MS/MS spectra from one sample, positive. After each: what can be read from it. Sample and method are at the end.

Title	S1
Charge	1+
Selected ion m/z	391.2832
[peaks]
309.2562|100.0 "C23H33+ (CH6O4 lost)"
145.0995|64.9 "C11H13+"
355.2621|51.2 "C24H35O2+ (2 H2O lost)"
199.1457|24.3 "C15H19+ (C9H20O4 lost)"
215.1772|22.9 "C16H23+ (C8H16O4 lost)"
337.2518|22.4 "C24H33O+ (3 H2O lost)"
310.2598|21.0
149.1306|20.7 "C11H17+"
147.1149|18.7 "C11H15+"
201.1613|18.5 "C15H21+ (C9H18O4 lost)"
213.1627|18.0 "C16H21+ (C8H18O4 lost)"
159.1151|14.6 "C12H15+"
161.1315|12.6 "C12H17+"
356.2644|12.4
227.1774|11.8 "C17H23+ (C7H16O4 lost)"
133.0993|11.7 "C10H13+"
107.0845|10.9 "C8H11+"
319.2402|10.2 "C24H31+ (H8O4 lost)"
119.0843|9.8 "C9H11+"
245.1515|9.4 "C16H21O2+ (C8H18O2 lost)"
185.1312|8.7 "C14H17+"
187.1458|7.8 "C14H19+"
121.1000|7.6 "C9H13+"
131.0841|7.5 "C10H11+"
109.0996|7.1 "C8H13+"
173.1308|6.9 "C13H17+"
227.1399|6.8
373.2718|6.6 "C24H37O3+ (H2O lost)"
146.1029|6.6
105.0687|6.0 "C8H9+"
157.0996|5.9 "C12H13+"
171.1146|5.7 "C13H15+"
135.1148|5.5 "C10H15+"
261.1842|4.8
255.1727|4.7
163.1461|4.6 "C12H19+"
-> Neutral formula C24H38O4 ([M+H]+); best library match 12-Ketolithocholic acid, SMILES CC(CCC(=O)O)C1CCC2C3CCC4CC(O)CCC4(C)C3CC(=O)C12C. Class: Lipids and lipid-like molecules / Steroids and steroid derivatives. It comes off at 5.6 min.

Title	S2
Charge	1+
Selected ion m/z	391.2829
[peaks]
309.2559|100.0 "C23H33+ (CH6O4 lost)"
145.0997|61.7 "C11H13+"
355.2619|53.6 "C24H35O2+ (2 H2O lost)"
199.1468|28.7 "C15H19+ (C9H20O4 lost)"
337.2520|22.0 "C24H33O+ (3 H2O lost)"
201.1616|21.5 "C15H21+ (C9H18O4 lost)"
149.1307|21.4 "C11H17+"
215.1774|20.1 "C16H23+ (C8H16O4 lost)"
310.2600|19.4
147.1150|18.5 "C11H15+"
213.1617|18.3 "C16H21+ (C8H18O4 lost)"
159.1158|14.4 "C12H15+"
161.1305|13.1 "C12H17+"
227.1789|12.5 "C17H23+ (C7H16O4 lost)"
185.1310|11.4 "C14H17+"
133.1005|11.0 "C10H13+"
356.2653|11.0
119.0836|10.5 "C9H11+"
319.2418|9.8 "C24H31+ (H8O4 lost)"
245.1511|9.5 "C16H21O2+ (C8H18O2 lost)"
121.0996|8.8 "C9H13+"
109.1004|8.6 "C8H13+"
187.1470|7.7 "C14H19+"
227.1415|7.7
373.2736|7.4 "C24H37O3+ (H2O lost)"
107.0847|7.3 "C8H11+"
135.1146|7.1 "C10H15+"
173.1305|6.9 "C13H17+"
338.2550|6.6
131.0843|6.6 "C10H11+"
157.0990|6.6 "C12H13+"
146.1025|6.5
163.1468|6.4 "C12H19+"
171.1139|6.0 "C13H15+"
259.1675|5.7 "C17H23O2+ (C7H16O2 lost)"
327.2686|5.6
-> Putatively 12-Ketolithocholic acid (C24H38O4, [M+H]+): CC(CCC(=O)O)C1CCC2C3CCC4CC(O)CCC4(C)C3CC(=O)C12C. Class: Steroids and steroid derivatives. It comes off at 5.7 min.

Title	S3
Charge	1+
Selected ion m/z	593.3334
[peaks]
301.1528|100.0
180.1007|34.0 "C10H14NO2+"
302.1564|23.0
299.1343|3.7
181.1039|2.4
273.1582|1.7
591.3928|1.6
-> Composition C33H45N4O6+; not identified further. Class: Tetrapyrroles and derivatives. Estimated probability 1.00. It comes off at 6.7 min.

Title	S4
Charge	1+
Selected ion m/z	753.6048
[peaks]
359.2939|100.0 "C24H39O2+"
360.2968|25.9
341.2840|16.4
149.1310|10.4 "C11H17+"
195.1383|10.1
323.2708|8.8 "C24H35+"
249.1817|8.8 "C16H25O2+"
163.1466|8.4 "C12H19+"
135.1137|7.8
177.1629|7.4 "C13H21+"
209.1511|5.5 "C13H21O2+"
263.1989|4.8 "C17H27O2+"
235.1672|4.4 "C15H23O2+"
342.2841|4.3
191.1775|4.2 "C14H23+"
231.2094|4.1 "C17H27+"
203.1774|3.9
324.2799|3.7
245.2263|3.6
123.1175|3.4
137.1311|3.1
189.1595|3.1
223.1635|3.1
150.1363|3.0
181.1196|2.9
151.1463|2.9
237.1868|2.8
221.1548|2.7
259.2022|2.7
109.0989|2.6
361.3038|2.5
277.2124|2.5
205.1594|2.5
205.1904|2.3
246.2286|2.2
250.1829|2.2
-> Composition C48H81O6+; not identified further. Class: Steroids and steroid derivatives. Estimated probability 1.00. It comes off at 6.9 min.

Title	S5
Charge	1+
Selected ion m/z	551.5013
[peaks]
247.2387|100.0 "C18H31+"
265.2549|62.5
163.1452|55.8 "C12H19+"
125.0952|47.1 "C8H13O+"
-> Composition C35H67O4+; not identified further. Class: Fatty Acyls. Estimated probability 0.96. It comes off at 9.5 min.

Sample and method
Source: Homo sapiens
Acquired on: impact
Treatment: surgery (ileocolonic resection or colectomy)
Clinical group: ulcerative colitis
Material: feces
Title: SEED Grants - IBD Fecal
Repository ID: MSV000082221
